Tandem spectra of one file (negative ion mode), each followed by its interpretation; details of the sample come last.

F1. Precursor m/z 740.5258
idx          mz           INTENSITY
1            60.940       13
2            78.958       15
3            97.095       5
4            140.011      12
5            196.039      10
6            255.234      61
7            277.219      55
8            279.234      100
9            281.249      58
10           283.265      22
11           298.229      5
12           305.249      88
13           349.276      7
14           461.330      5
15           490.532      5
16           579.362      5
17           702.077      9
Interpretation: Lipid: PE 36:3 (C41H76NO8P, [M-H]-). Elutes at 10.4 min.
Peak formulas, by exact mass: 196.039: C5H11NO5P-; 255.234: C16H31O2-; 277.219: C18H29O2-; 279.234: C18H31O2-; 283.265: C18H35O2-; 305.249: C20H33O2-; 349.276: C22H37O3-; 461.330: C28H45O5-

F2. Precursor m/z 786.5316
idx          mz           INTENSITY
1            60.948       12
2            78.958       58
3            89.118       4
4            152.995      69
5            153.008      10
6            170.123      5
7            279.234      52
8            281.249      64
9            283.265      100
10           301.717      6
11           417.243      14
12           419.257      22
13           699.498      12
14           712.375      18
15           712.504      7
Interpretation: Lipid: PS 36:2 (C42H78NO10P, [M-H]-). Elutes at 10.4 min.
Peak formulas, by exact mass: 279.234: C18H31O2-; 283.265: C18H35O2-; 417.243: C21H38O6P-; 699.498: C39H72O8P- (loss of C3H5NO2)

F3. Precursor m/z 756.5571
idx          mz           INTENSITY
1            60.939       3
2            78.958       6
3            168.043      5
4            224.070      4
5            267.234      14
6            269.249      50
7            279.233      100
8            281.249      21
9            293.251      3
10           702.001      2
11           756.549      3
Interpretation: Composition C42H79NO8P-; not identified further. Elutes at 10.5 min.
Peak formulas, by exact mass: 267.234: C17H31O2-; 269.249: C17H33O2-; 279.233: C18H31O2-; 281.249: C18H33O2-

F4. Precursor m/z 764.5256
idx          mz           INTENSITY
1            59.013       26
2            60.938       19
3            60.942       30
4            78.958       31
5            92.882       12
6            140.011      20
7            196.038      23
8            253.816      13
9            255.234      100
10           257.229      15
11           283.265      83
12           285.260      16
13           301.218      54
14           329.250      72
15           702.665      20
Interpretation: PE 38:5, C43H76NO8P, [M-H]-; phosphatidylethanolamine by its class-specific fragments. Sum composition; the individual chains are not resolved. Elutes at 10.5 min.
Peak formulas, by exact mass: 196.038: C5H11NO5P-; 255.234: C16H31O2-; 257.229: C19H29-; 283.265: C18H35O2-; 285.260: C21H33-; 301.218: C20H29O2-; 329.250: C22H33O2-

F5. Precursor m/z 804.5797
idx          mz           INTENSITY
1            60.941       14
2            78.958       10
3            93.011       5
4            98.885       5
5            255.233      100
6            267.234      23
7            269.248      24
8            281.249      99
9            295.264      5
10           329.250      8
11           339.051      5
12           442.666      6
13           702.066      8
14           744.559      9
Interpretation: PC 16:0_18:1, C42H82NO8P, [M+HCOO]-; phosphatidylcholine by its class-specific fragments. Elutes at 10.5 min.
Peak formulas, by exact mass: 255.233: C16H31O2-; 267.234: C17H31O2-; 281.249: C18H33O2-; 329.250: C22H33O2-; 339.051: C11H16O10P-; 744.559: C41H79NO8P- (loss of C2H4O2)

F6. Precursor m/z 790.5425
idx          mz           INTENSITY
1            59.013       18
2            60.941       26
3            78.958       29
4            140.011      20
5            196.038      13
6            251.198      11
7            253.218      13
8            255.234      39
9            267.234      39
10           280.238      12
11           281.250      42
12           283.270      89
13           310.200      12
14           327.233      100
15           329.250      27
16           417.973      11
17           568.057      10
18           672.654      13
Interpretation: Head-group and chain ions give phosphatidylethanolamine: PE 18:1_22:5, C45H78NO8P, [M-H]-. Chain lengths come from the fragments; sn-positions and double-bond positions are open. Elutes at 10.6 min.
Peak formulas, by exact mass: 140.011: C6H4O4-•; 196.038: C5H11NO5P-; 253.218: C16H29O2-; 255.234: C16H31O2-; 267.234: C17H31O2-; 281.250: C18H33O2-; 329.250: C22H33O2-

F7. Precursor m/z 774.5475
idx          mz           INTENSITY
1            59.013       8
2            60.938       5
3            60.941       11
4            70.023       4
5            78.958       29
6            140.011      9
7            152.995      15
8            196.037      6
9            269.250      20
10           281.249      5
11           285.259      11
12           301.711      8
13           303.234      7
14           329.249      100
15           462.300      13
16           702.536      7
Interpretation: [M-H]- of PE O-40:7, C45H78NO7P. Elutes at 10.6 min.
Peak formulas, by exact mass: 269.250: C17H33O2-; 285.259: C21H33-; 303.234: C20H31O2-; 329.249: C22H33O2-; 462.300: C23H45NO6P-

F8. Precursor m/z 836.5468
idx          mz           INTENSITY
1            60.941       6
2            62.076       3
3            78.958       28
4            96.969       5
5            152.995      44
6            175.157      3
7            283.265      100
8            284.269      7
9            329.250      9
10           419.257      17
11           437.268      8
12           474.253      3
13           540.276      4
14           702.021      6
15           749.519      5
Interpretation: PS 18:0_22:5, C46H80NO10P, [M-H]-; phosphatidylserine by its class-specific fragments. Chain lengths come from the fragments; sn-positions and double-bond positions are open. Elutes at 10.6 min.
Peak formulas, by exact mass: 283.265: C18H35O2-; 329.250: C22H33O2-; 419.257: C21H40O6P-; 437.268: C21H42O7P-

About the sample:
Source: Danio rerio
Acquired on: Thermo Q Exactive HF-X Orbitrap
Study design: Lipidomics of skeletal muscle from zebrafish lacking Tango2, a gene mutated in human episodic rhabdomyolysis, compared with wild-type siblings. The study asks how Tango2 deficiency alters glycerolipid composition at the basal state.
Sample: method: reversed phase C18, positive/negative switching, lipidomics; time: 4 weeks; material: muscle; genotype: tango2 mutant; chromatography: Reversed phase; ACQUITY UPLC BEH C18 (100 x 2.1mm,1.7um)
Study: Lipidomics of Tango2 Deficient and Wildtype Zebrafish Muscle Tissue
